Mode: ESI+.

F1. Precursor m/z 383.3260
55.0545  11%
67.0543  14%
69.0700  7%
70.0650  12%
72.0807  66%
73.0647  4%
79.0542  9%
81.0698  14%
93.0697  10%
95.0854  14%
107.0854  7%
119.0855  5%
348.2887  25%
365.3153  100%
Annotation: C22H43N2O3+; most likely C22H42N2O3 as [M+H]+. No structure assigned. Observed at 338 s.

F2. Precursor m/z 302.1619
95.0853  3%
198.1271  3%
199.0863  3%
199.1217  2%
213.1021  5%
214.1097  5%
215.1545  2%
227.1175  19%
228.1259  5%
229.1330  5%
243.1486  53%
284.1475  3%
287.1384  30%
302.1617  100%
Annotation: Unknown. Observed at 338 s.

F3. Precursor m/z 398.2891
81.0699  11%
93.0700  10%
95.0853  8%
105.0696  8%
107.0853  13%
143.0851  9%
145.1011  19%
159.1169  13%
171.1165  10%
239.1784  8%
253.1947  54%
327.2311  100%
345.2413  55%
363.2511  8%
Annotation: Ion formula C22H40NO5+; adduct and structure open. Likely class: Steroids and steroid derivatives. Observed at 340 s.

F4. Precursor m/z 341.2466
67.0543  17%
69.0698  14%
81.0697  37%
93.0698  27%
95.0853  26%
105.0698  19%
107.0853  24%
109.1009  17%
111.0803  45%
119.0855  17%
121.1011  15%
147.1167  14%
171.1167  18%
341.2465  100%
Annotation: Ion formula C23H33O2+; adduct and structure open. Observed at 344 s.

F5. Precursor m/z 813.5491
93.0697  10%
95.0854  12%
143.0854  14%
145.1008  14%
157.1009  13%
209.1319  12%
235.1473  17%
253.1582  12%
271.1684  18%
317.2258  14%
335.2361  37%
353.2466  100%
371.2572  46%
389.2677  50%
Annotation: Ion formula C48H77O10+; adduct and structure open. Observed at 345 s.

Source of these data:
Sample origin: Mus musculus
Mass spectrometer: Q Exactive
Study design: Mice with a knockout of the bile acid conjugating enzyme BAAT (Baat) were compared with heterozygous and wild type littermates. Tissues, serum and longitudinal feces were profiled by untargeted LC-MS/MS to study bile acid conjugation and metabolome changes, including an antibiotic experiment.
Genotype: wild type
Material: feces
Extract: 70% methanol
Dataset: BAAT knockout mouse metabolome
Accession: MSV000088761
